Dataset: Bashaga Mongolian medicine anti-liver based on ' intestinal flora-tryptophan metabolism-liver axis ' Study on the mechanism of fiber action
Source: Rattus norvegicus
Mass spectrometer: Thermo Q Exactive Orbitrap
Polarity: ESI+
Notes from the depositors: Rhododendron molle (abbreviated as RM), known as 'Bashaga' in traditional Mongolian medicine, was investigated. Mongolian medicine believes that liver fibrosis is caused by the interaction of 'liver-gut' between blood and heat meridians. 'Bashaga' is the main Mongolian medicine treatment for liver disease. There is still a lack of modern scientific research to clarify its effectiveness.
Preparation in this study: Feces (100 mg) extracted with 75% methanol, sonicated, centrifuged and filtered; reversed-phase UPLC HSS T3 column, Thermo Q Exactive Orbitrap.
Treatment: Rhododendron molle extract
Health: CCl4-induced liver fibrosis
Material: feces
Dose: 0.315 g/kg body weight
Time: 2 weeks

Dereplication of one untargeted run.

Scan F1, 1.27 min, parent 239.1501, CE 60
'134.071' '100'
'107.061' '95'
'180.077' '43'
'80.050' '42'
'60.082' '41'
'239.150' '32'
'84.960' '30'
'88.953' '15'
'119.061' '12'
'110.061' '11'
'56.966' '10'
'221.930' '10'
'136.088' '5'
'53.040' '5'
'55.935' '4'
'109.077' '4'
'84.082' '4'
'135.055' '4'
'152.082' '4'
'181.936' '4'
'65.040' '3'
The ion is C11H19N4O2+.
Annotated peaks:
- 53.040 C4H5+
- 60.082 C3H10N+
- 80.050 C5H6N+
- 107.061 C6H7N2+
- 109.077 C6H9N2+
- 110.061 C6H8NO+
- 119.061 C7H7N2+
- 134.071 C7H8N3+
- 136.088 C7H10N3+
- 180.077 C8H10N3O2+
- 239.150 precursor

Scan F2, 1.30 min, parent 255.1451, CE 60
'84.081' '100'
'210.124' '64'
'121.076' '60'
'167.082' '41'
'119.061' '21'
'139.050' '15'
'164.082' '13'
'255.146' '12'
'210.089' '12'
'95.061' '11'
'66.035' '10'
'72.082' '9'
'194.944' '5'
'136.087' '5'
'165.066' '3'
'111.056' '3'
The ion is C11H19N4O3+.
Annotated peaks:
- 66.035 C4H4N+
- 72.082 C4H10N+
- 84.081 C5H10N+
- 95.061 C5H7N2+
- 119.061 C7H7N2+
- 121.076 C7H9N2+
- 136.087 C7H10N3+
- 139.050 C6H7N2O2+
- 164.082 C8H10N3O+
- 167.082 C8H11N2O2+
- 210.089 C9H12N3O3+
- 210.124 C10H16N3O2+
- 255.146 precursor

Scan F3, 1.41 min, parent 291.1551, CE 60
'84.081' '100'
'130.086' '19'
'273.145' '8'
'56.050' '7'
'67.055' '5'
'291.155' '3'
The ion is C12H23N2O6+. Class: Carboxylic acids and derivatives.
Annotated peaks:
- 56.050 C3H6N+
- 67.055 C5H7+
- 84.081 C5H10N+
- 130.086 C6H12NO2+
- 291.155 precursor

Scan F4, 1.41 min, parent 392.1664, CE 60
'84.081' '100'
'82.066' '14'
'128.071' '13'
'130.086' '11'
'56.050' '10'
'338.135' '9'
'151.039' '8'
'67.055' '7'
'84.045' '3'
Formula C15H25N3O9 ([M+H]+), rings plus double bonds: 5. No structure assigned.
Annotated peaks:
- 56.050 C3H6N+
- 67.055 C5H7+
- 82.066 C5H8N+
- 84.081 C5H10N+
- 128.071 C6H10NO2+
- 130.086 C6H12NO2+
- 151.039 C8H7O3+
- 338.135 C15H20N3O6+

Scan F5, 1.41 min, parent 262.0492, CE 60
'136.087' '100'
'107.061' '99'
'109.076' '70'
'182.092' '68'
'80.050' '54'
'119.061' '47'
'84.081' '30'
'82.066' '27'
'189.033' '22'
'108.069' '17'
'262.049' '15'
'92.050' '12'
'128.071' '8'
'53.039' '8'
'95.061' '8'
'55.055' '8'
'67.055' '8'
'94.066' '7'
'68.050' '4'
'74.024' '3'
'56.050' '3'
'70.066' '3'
C8H12N3O5S+; most likely C8H11N3O5S as [M+H]+. No structure assigned.
Annotated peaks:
- 53.039 C4H5+
- 55.055 C4H7+
- 67.055 C5H7+
- 80.050 C5H6N+
- 82.066 C5H8N+
- 84.081 C5H10N+
- 92.050 C6H6N+
- 94.066 C6H8N+
- 95.061 C5H7N2+
- 107.061 C6H7N2+
- 108.069 C6H8N2+•
- 109.076 C6H9N2+
- 119.061 C7H7N2+
- 128.071 C6H10NO2+
- 136.087 C7H10N3+
- 182.092 C8H12N3O2+
- 189.033 C6H9N2O3S+
- 262.049 precursor
